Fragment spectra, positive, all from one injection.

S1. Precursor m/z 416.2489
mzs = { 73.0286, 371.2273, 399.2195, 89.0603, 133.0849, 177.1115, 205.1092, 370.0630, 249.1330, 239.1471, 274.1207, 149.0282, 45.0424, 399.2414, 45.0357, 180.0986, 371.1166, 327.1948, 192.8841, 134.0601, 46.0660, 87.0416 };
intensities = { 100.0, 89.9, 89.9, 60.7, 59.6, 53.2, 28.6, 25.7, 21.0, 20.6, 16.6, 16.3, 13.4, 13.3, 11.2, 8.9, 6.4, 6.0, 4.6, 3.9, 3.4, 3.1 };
ann = ["C3H5O2+", "C16H35O9+ (loss of CH3NO)", "", "C4H9O2+", "C6H13O3+", "C8H17O4+", "C12H15NO2+•", "", "", "", "", "", "", "", "", "", "", "", "", "", "", ""]
What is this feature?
Composition C17H38NO10+; not identified further. Eluted at 2.4 min.

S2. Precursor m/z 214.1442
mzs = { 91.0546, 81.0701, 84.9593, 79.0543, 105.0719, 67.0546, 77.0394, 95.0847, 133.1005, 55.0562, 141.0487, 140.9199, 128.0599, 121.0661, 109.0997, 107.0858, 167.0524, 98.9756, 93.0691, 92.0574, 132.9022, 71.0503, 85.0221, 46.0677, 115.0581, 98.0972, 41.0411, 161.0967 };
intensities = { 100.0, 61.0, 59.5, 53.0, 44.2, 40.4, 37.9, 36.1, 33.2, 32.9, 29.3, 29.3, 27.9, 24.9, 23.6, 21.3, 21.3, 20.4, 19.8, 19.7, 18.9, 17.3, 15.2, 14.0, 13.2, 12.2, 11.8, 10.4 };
ann = ["C7H7+ (loss of C4H13NO3)", "C6H9+ (loss of C5H11NO3)", "", "C6H7+ (loss of C5H13NO3)", "", "C5H7+ (loss of C6H13NO3)", "C6H5+ (loss of C5H15NO3)", "C7H11+ (loss of C4H9NO3)", "C10H13+ (loss of CH7NO3)", "", "", "", "", "", "", "C8H11+ (loss of C3H9NO3)", "", "", "C7H9+ (loss of C4H11NO3)", "", "", "C4H7O+ (loss of C7H13NO2)", "", "", "", "C6H12N+ (loss of C5H8O3)", "", "C11H13O+ (loss of 2 H2O + NH3)"]
What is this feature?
Composition C11H20NO3+; not identified further. Eluted at 2.6 min.

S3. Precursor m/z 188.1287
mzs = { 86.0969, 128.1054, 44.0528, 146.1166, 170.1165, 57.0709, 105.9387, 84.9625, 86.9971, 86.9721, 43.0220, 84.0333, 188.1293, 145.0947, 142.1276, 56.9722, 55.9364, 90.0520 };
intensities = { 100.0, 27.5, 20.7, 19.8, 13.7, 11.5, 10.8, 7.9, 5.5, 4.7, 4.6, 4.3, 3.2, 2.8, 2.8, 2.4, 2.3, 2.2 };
ann = ["C5H12N+ (loss of C4H6O3)", "", "", "C7H16NO2+ (loss of C2H2O)", "C9H16NO2+ (loss of H2O)", "C4H9+ (loss of C5H9NO3)", "", "", "", "", "", "", "C9H18NO3+ (precursor)", "", "", "", "", ""]
Which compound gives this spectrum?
Likely formula C9H17NO3 ([M+H]+, ion C9H18NO3+). Eluted at 3.2 min.
Structure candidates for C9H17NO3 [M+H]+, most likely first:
3-[acetyl(butyl)amino]propanoic acid, CCCCN(CCC(=O)O)C(C)=O, p=46%
other, p=54%

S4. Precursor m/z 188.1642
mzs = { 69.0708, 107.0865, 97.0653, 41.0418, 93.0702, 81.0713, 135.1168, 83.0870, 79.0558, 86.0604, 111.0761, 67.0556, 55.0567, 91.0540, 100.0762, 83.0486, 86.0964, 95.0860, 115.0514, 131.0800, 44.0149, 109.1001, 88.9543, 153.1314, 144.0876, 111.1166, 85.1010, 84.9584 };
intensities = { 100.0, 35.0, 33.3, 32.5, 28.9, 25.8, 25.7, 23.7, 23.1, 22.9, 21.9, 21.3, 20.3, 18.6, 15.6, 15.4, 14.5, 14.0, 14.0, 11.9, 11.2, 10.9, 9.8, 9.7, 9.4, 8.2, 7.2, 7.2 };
ann = ["C5H9+ (loss of C5H13NO2)", "C8H11+ (loss of C2H11NO2)", "C6H9O+ (loss of C4H13NO)", "", "C7H9+ (loss of C3H13NO2)", "", "C10H15+ (loss of 2 H2O + NH3)", "", "", "C4H8NO+ (loss of C6H14O)", "", "", "", "C7H7+ (loss of C3H15NO2)", "C5H10NO+ (loss of C5H12O)", "C5H7O+ (loss of C5H15NO)", "C5H12N+ (loss of C5H10O2)", "C7H11+ (loss of C3H11NO2)", "", "", "", "C8H13+ (loss of C2H9NO2)", "", "", "", "C8H15+ (loss of C2H7NO2)", "C6H13+ (loss of C4H9NO2)", ""]
Best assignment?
Likely formula C10H21NO2 ([M+H]+, ion C10H22NO2+). Eluted at 3.4 min.

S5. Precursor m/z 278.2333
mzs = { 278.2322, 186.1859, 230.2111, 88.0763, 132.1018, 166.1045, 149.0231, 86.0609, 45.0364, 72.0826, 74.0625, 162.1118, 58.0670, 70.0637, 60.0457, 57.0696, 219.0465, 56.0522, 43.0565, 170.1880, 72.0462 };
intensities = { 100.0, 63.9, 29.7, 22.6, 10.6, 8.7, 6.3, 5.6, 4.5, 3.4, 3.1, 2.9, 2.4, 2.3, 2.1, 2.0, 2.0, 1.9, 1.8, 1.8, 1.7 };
ann = ["C14H32NO4+ (precursor)", "C11H24NO+ (loss of C3H8O3)", "C13H28NO2+ (loss of CH4O2)", "C4H10NO+ (loss of C10H22O3)", "C6H14NO2+ (loss of C8H18O2)", "", "", "C4H8NO+ (loss of C10H24O3)", "", "", "", "C7H16NO3+ (loss of C7H16O)", "", "", "", "", "", "", "", "", ""]
What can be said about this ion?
Likely formula C14H31NO4 ([M+H]+, ion C14H32NO4+). Eluted at 4.0 min.
Structure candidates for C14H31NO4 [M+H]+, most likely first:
CCCCCCCC[N+]([O-])(CCO)CCOCCO (in silico), p=18%
3-[2,3-dihydroxypropyl(octyl)amino]propane-1,2-diol, CCCCCCCCN(CC(O)CO)CC(O)CO, p=4%
other, p=78%

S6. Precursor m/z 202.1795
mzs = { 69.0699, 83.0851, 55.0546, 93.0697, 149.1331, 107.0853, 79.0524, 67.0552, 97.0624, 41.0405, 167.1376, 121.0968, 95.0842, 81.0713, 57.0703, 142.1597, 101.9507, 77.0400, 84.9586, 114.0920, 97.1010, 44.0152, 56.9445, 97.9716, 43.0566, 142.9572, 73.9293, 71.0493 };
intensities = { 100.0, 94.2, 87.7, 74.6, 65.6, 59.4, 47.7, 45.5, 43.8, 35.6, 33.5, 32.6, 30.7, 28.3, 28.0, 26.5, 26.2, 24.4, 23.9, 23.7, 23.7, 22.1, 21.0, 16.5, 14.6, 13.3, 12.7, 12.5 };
ann = ["C5H9+ (loss of C6H15NO2)", "C6H11+ (loss of C5H13NO2)", "C4H7+ (loss of C7H17NO2)", "C7H9+ (loss of C4H15NO2)", "C11H17+ (loss of 2 H2O + NH3)", "C8H11+ (loss of C3H13NO2)", "", "C5H7+ (loss of C6H17NO2)", "", "", "", "", "", "", "C4H9+ (loss of C7H15NO2)", "C9H20N+ (loss of C2H4O2)", "", "", "", "C6H12NO+ (loss of C5H12O)", "C7H13+ (loss of C4H11NO2)", "", "", "", "", "", "", "C4H7O+ (loss of C7H17NO)"]
Identity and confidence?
Likely formula C11H23NO2 ([M+H]+, ion C11H24NO2+). Eluted at 4.0 min.
Structure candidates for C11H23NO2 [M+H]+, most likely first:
11-hydroxyundecanamide, NC(=O)CCCCCCCCCCO, p=37%
3-hydroxyundecanamide, CCCCCCCCC(O)CC(N)=O, p=6%
other, p=57%

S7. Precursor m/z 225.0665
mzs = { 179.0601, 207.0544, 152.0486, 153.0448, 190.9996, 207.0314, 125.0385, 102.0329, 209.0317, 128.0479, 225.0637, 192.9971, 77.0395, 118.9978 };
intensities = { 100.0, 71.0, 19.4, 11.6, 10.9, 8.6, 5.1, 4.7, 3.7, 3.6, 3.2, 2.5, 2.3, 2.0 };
ann = ["C12H7N2+ (loss of CH2O2)", "C13H7N2O+ (loss of H2O)", "C11H6N+ (loss of C2H3NO2)", "", "", "", "", "C7H4N+ (loss of C6H5NO2)", "", "", "C13H9N2O2+ (precursor)", "", "", ""]
Annotation?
Level 3: C13H8N2O2 | [M+H]+ | phenazine-1-carboxylic acid or isomer | O=C(O)c1cccc2nc3ccccc3nc12. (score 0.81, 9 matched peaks). Eluted at 4.1 min.

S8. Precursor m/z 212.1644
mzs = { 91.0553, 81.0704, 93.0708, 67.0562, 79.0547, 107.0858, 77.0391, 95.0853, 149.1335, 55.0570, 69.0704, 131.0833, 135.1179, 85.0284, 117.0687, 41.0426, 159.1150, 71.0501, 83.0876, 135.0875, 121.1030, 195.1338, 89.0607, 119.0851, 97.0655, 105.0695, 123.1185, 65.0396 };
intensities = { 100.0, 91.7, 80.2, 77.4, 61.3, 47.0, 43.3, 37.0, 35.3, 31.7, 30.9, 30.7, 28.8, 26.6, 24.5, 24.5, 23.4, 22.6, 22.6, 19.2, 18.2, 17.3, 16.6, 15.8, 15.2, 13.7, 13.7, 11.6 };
ann = ["C7H7+ (loss of C5H15NO2)", "C6H9+ (loss of C6H13NO2)", "C7H9+ (loss of C5H13NO2)", "", "C6H7+ (loss of C6H15NO2)", "C8H11+ (loss of C4H11NO2)", "C6H5+ (loss of C6H17NO2)", "C7H11+ (loss of C5H11NO2)", "", "", "C5H9+ (loss of C7H13NO2)", "", "C10H15+ (loss of C2H7NO2)", "C4H5O2+ (loss of C8H17N)", "", "", "", "", "", "", "", "", "", "C9H11+ (loss of C3H11NO2)", "", "C8H9+ (loss of C4H13NO2)", "", "C5H5+ (loss of C7H17NO2)"]
What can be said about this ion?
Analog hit: rimantadine | CC(N)C12CC3CC(CC(C3)C1)C2 | [M+H]+ | delta +31.9898 | +O2. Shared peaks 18, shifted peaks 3. Formula C12H21NO2, [M+H]+. The scaffold is a hypothesis. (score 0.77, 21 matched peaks). Eluted at 4.2 min.

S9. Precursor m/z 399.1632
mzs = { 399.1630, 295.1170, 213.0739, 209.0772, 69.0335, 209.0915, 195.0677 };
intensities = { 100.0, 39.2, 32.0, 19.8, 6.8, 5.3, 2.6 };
ann = ["C17H28NaO9+ (precursor)", "", "C8H14NaO5+ (loss of C9H14O4)", "C9H14NaO4+ (loss of C8H14O5)", "C4H5O+", "", ""]
Identity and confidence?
Likely formula C17H28O9 ([M+Na]+, ion C17H28NaO9+). Eluted at 4.3 min.
Structure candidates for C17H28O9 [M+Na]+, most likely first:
COC(=O)CC(C)OC(=O)CC(C)OC(=O)CC(C)OC(=O)CC(C)O (in silico), p=15%
other, p=85%

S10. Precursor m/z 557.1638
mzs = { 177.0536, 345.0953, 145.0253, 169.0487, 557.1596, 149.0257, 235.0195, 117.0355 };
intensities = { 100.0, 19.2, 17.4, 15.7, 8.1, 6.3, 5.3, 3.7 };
ann = ["C10H9O3+", "C18H17O7+", "", "C8H9O4+", "C28H29O12+ (precursor)", "", "", ""]
Annotation?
Composition C28H29O12+; not identified further. Eluted at 4.3 min.

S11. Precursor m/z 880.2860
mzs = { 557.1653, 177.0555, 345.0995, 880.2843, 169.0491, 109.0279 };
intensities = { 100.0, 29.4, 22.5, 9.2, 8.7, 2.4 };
ann = ["C28H29O12+", "C10H9O3+", "", "C40H50NO21+ (precursor)", "C8H9O4+", ""]
Identity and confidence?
Composition C40H50NO21+; not identified further. Eluted at 4.3 min.

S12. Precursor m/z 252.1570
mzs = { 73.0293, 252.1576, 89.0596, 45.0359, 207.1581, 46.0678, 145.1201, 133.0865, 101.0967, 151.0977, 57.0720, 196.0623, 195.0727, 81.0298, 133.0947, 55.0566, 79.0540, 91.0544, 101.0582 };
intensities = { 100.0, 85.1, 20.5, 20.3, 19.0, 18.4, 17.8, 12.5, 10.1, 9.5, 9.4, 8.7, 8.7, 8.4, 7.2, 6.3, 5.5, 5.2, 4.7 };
ann = ["C3H5O2+ (loss of C9H18NNaO)", "C12H23NNaO3+ (precursor)", "", "", "", "", "", "", "C6H13O+ (loss of C6H10NNaO2)", "", "", "", "", "", "", "", "C6H7+ (loss of C6H16NNaO3)", "C7H7+ (loss of C5H16NNaO3)", ""]
What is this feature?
Likely formula C12H23NO3 ([M+Na]+, ion C12H23NNaO3+). This ion alone may not settle the call. Eluted at 4.4 min.

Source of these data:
Mass spectrometer: TripleTOF 5600
Run details: method: positive mode, TripleTOF 5600; run type: pooled QC
Study: Nitrogen deposition soil samples
Accession: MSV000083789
